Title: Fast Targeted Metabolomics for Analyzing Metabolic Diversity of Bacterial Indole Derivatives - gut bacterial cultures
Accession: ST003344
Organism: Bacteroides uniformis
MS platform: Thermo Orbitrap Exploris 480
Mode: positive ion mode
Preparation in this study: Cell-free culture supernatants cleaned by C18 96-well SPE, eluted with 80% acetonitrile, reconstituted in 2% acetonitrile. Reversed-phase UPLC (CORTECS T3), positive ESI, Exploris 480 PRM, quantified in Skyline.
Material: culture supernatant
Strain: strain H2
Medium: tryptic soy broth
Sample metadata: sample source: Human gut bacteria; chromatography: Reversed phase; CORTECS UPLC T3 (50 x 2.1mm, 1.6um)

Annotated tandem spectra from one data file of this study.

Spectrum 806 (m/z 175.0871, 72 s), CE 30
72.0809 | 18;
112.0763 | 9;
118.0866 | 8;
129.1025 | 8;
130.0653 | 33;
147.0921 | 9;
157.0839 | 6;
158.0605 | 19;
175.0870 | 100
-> Best ion formula, uncertain: C10H11N2O+. Confidence 0.59.
Peak assignments: 175.0870: C10H11N2O+ (precursor) | 158.0605: C10H8NO+ (NH3 lost) | 147.0921: C9H11N2+ (CO lost) | 130.0653: C9H8N+ (CH3NO lost)

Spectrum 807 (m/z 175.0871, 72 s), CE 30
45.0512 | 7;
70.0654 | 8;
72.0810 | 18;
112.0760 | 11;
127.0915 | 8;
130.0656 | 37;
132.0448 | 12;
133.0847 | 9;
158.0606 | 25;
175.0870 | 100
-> Composition C10H11N2O+; not identified further. Confidence 0.96.
Peak assignments: 175.0870: C10H11N2O+ (precursor) | 158.0606: C10H8NO+ (NH3 lost) | 132.0448: C8H6NO+ (C2H5N lost) | 130.0656: C9H8N+ (CH3NO lost) | 70.0654: C4H8N+
Structure candidates for C10H10N2O [M+H]+, most likely first: indole-3-acetamide, NC(=O)Cc1c[nH]c2ccccc12 (24%) | N-(1H-indol-3-ylmethyl)formamide, O=CNCc1c[nH]c2ccccc12 (4%) | none of these (72%)

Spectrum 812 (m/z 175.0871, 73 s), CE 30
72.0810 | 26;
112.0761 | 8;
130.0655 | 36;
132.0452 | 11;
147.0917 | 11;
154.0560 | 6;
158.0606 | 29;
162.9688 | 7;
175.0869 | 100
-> Best ion formula, uncertain: C10H11N2O+. Confidence 0.59.
Peak assignments: 175.0869: C10H11N2O+ (precursor) | 158.0606: C10H8NO+ (NH3 lost) | 147.0917: C9H11N2+ (CO lost) | 132.0452: C8H6NO+ (C2H5N lost) | 130.0655: C9H8N+ (CH3NO lost)

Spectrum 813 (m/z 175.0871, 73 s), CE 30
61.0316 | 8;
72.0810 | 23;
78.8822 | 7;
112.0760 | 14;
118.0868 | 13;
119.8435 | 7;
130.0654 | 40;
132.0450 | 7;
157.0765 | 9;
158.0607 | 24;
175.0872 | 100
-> Best ion formula, uncertain: C10H11N2O+. Confidence 0.59.
Peak assignments: 175.0872: C10H11N2O+ (precursor) | 158.0607: C10H8NO+ (NH3 lost) | 157.0765: C10H9N2+ (H2O lost) | 132.0450: C8H6NO+ (C2H5N lost) | 130.0654: C9H8N+ (CH3NO lost)

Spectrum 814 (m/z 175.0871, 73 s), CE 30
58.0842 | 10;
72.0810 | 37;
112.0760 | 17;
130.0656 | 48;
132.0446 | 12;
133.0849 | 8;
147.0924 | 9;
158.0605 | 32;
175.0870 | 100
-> Best ion formula, uncertain: C10H11N2O+. Confidence 0.59.
Peak assignments: 175.0870: C10H11N2O+ (precursor) | 158.0605: C10H8NO+ (NH3 lost) | 147.0924: C9H11N2+ (CO lost) | 132.0446: C8H6NO+ (C2H5N lost) | 130.0656: C9H8N+ (CH3NO lost)

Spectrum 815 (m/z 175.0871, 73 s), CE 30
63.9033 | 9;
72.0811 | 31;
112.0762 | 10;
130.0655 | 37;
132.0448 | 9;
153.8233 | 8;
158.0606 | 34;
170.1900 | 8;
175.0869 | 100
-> Ion C10H11N2O+, likely [M+H]+ of C10H10N2O; structure open. Confidence 0.81.
Peak assignments: 175.0869: C10H11N2O+ (precursor) | 158.0606: C10H8NO+ (NH3 lost) | 132.0448: C8H6NO+ (C2H5N lost) | 130.0655: C9H8N+ (CH3NO lost)
Structure candidates for C10H10N2O [M+H]+, most likely first: indole-3-acetamide, NC(=O)Cc1c[nH]c2ccccc12 (35%) | none of these (65%)

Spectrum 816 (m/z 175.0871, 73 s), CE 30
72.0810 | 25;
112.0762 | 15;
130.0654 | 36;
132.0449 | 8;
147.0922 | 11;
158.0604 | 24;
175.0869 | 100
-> Best ion formula, uncertain: C10H11N2O+. Confidence 0.59.
Peak assignments: 175.0869: C10H11N2O+ (precursor) | 158.0604: C10H8NO+ (NH3 lost) | 147.0922: C9H11N2+ (CO lost) | 132.0449: C8H6NO+ (C2H5N lost) | 130.0654: C9H8N+ (CH3NO lost)

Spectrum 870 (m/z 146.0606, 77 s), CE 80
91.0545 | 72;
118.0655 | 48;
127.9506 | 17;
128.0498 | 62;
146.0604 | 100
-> Composition C9H8NO+; not identified further. Possibly formed in the source. Confidence 0.92.
Peak assignments: 146.0604: C9H8NO+ (precursor) | 128.0498: C9H6N+ (H2O lost) | 118.0655: C8H8N+ (CO lost) | 91.0545: C7H7+ (C2HNO lost)

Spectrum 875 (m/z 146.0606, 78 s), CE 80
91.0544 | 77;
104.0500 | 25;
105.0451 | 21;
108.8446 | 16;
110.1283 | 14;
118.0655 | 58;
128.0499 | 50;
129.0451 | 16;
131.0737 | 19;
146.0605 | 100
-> Composition C9H8NO+; not identified further. Possibly formed in the source. Confidence 1.00.
Peak assignments: 146.0605: C9H8NO+ (precursor) | 128.0499: C9H6N+ (H2O lost) | 118.0655: C8H8N+ (CO lost) | 104.0500: C7H6N+ (C2H2O lost) | 91.0544: C7H7+ (C2HNO lost)

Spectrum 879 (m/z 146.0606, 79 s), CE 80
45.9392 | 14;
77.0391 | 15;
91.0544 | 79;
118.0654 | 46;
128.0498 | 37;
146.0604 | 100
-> Composition C9H8NO+; not identified further. Possibly formed in the source. Confidence 1.00.
Peak assignments: 146.0604: C9H8NO+ (precursor) | 128.0498: C9H6N+ (H2O lost) | 118.0654: C8H8N+ (CO lost) | 91.0544: C7H7+ (C2HNO lost) | 77.0391: C6H5+ (C3H3NO lost)

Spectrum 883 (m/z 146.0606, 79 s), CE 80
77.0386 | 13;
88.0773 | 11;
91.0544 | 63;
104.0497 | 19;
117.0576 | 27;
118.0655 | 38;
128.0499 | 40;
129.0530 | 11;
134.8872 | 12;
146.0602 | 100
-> Best ion formula, uncertain: C9H8NO+. Confidence 0.79.
Peak assignments: 146.0602: C9H8NO+ (precursor) | 128.0499: C9H6N+ (H2O lost) | 118.0655: C8H8N+ (CO lost) | 117.0576: C8H7N+• | 104.0497: C7H6N+ (C2H2O lost) | 91.0544: C7H7+ (C2HNO lost) | 77.0386: C6H5+ (C3H3NO lost)

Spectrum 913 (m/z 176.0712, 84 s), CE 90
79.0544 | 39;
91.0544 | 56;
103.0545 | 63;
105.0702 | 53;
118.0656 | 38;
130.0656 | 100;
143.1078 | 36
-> Ion C10H10NO2+, likely [M+H]+ of C10H9NO2; structure open. Confidence 0.90.
Peak assignments: 130.0656: C9H8N+ (CH2O2 lost) | 118.0656: C8H8N+ (C2H2O2 lost) | 105.0702: C8H9+ (C2HNO2 lost) | 103.0545: C8H7+ (C2H3NO2 lost) | 91.0544: C7H7+ (C3H3NO2 lost) | 79.0544: C6H7+ (C4H3NO2 lost)
Structure candidates for C10H9NO2 [M+H]+, most likely first: Indole-3-acetic acid, O=C(O)Cc1c[nH]c2ccccc12 (16%) | none of these (84%)

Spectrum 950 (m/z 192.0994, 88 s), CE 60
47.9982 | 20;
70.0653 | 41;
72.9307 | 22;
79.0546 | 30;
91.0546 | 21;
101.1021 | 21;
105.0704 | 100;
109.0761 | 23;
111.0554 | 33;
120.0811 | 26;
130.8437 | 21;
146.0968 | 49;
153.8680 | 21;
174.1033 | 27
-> Composition C11H14NO2+; not identified further. Confidence 0.92.
Peak assignments: 146.0968: C10H12N+ (CH2O2 lost) | 120.0811: C8H10N+ (C3H4O2 lost) | 105.0704: C8H9+ (C3H5NO2 lost) | 91.0546: C7H7+ | 79.0546: C6H7+ | 70.0653: C4H8N+

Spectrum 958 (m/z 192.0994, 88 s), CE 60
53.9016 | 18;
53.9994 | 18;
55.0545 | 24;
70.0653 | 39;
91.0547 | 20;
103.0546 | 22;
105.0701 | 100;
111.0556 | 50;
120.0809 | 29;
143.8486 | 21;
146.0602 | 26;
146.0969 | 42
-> Composition C11H14NO2+; not identified further. Confidence 0.92.
Peak assignments: 146.0969: C10H12N+ (CH2O2 lost) | 146.0602: C9H8NO+ (C2H6O lost) | 120.0809: C8H10N+ (C3H4O2 lost) | 105.0701: C8H9+ (C3H5NO2 lost) | 103.0546: C8H7+ (C3H7NO2 lost) | 91.0547: C7H7+ | 70.0653: C4H8N+ | 55.0545: C4H7+

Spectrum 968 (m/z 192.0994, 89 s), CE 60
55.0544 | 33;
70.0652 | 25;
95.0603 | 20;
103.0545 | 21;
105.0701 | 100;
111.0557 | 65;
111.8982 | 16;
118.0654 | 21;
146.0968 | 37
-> Composition C11H14NO2+; not identified further. Confidence 0.92.
Peak assignments: 146.0968: C10H12N+ (CH2O2 lost) | 118.0654: C8H8N+ (C3H6O2 lost) | 105.0701: C8H9+ (C3H5NO2 lost) | 103.0545: C8H7+ (C3H7NO2 lost) | 70.0652: C4H8N+ | 55.0544: C4H7+

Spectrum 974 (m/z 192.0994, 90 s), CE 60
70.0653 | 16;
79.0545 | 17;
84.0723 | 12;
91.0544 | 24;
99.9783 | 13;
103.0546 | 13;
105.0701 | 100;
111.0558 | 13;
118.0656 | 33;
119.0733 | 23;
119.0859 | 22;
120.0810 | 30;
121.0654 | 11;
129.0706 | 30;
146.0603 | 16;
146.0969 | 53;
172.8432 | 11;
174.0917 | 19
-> Composition C11H14NO2+; not identified further. Confidence 0.92.
Peak assignments: 174.0917: C11H12NO+ (H2O lost) | 146.0969: C10H12N+ (CH2O2 lost) | 146.0603: C9H8NO+ (C2H6O lost) | 129.0706: C10H9+ (CH5NO2 lost) | 121.0654: C8H9O+ (C3H5NO lost) | 120.0810: C8H10N+ (C3H4O2 lost) | 119.0859: C9H11+ (C2H3NO2 lost) | 119.0733: C8H9N+• | 118.0656: C8H8N+ (C3H6O2 lost) | 105.0701: C8H9+ (C3H5NO2 lost) | 103.0546: C8H7+ (C3H7NO2 lost) | 91.0544: C7H7+ | 79.0545: C6H7+ | 70.0653: C4H8N+

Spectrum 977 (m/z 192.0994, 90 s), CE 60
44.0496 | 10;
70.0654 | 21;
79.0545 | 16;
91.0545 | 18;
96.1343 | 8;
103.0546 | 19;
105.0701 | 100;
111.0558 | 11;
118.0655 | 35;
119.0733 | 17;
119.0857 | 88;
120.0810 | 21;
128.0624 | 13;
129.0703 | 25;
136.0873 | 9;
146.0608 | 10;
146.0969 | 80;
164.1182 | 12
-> Composition C11H14NO2+; not identified further. Confidence 0.92.
Peak assignments: 146.0969: C10H12N+ (CH2O2 lost) | 146.0608: C9H8NO+ (C2H6O lost) | 129.0703: C10H9+ (CH5NO2 lost) | 128.0624: C10H8+• | 120.0810: C8H10N+ (C3H4O2 lost) | 119.0857: C9H11+ (C2H3NO2 lost) | 119.0733: C8H9N+• | 118.0655: C8H8N+ (C3H6O2 lost) | 105.0701: C8H9+ (C3H5NO2 lost) | 103.0546: C8H7+ (C3H7NO2 lost) | 91.0545: C7H7+ | 79.0545: C6H7+ | 70.0654: C4H8N+ | 44.0496: C2H6N+

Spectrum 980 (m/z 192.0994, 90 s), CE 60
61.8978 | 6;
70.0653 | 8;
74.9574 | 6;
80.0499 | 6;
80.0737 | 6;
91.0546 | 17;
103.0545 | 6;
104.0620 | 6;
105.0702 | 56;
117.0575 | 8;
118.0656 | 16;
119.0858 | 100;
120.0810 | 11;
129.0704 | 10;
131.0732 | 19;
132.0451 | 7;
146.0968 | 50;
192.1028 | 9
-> Composition C11H14NO2+; not identified further. Confidence 0.92.
Peak assignments: 192.1028: C11H14NO2+ (precursor) | 146.0968: C10H12N+ (CH2O2 lost) | 132.0451: C8H6NO+ (C3H8O lost) | 131.0732: C9H9N+• | 129.0704: C10H9+ (CH5NO2 lost) | 120.0810: C8H10N+ (C3H4O2 lost) | 119.0858: C9H11+ (C2H3NO2 lost) | 118.0656: C8H8N+ (C3H6O2 lost) | 105.0702: C8H9+ (C3H5NO2 lost) | 103.0545: C8H7+ (C3H7NO2 lost) | 91.0546: C7H7+ | 80.0499: C5H6N+ | 70.0653: C4H8N+

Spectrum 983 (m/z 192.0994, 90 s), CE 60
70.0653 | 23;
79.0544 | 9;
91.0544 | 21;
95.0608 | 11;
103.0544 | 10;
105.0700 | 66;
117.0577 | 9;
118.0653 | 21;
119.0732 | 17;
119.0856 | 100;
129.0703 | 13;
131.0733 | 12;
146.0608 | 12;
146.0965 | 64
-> Composition C11H14NO2+; not identified further. Confidence 0.92.
Peak assignments: 146.0965: C10H12N+ (CH2O2 lost) | 146.0608: C9H8NO+ (C2H6O lost) | 131.0733: C9H9N+• | 129.0703: C10H9+ (CH5NO2 lost) | 119.0856: C9H11+ (C2H3NO2 lost) | 119.0732: C8H9N+• | 118.0653: C8H8N+ (C3H6O2 lost) | 105.0700: C8H9+ (C3H5NO2 lost) | 103.0544: C8H7+ (C3H7NO2 lost) | 91.0544: C7H7+ | 79.0544: C6H7+ | 70.0653: C4H8N+

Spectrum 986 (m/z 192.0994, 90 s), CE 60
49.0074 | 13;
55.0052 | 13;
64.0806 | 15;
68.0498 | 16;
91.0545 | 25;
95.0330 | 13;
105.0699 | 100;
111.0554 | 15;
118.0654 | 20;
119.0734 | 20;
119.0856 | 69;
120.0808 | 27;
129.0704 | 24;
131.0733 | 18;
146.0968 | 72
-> Composition C11H14NO2+; not identified further. Confidence 0.92.
Peak assignments: 146.0968: C10H12N+ (CH2O2 lost) | 131.0733: C9H9N+• | 129.0704: C10H9+ (CH5NO2 lost) | 120.0808: C8H10N+ (C3H4O2 lost) | 119.0856: C9H11+ (C2H3NO2 lost) | 119.0734: C8H9N+• | 118.0654: C8H8N+ (C3H6O2 lost) | 105.0699: C8H9+ (C3H5NO2 lost) | 91.0545: C7H7+ | 68.0498: C4H6N+ | 49.0074: C4H+
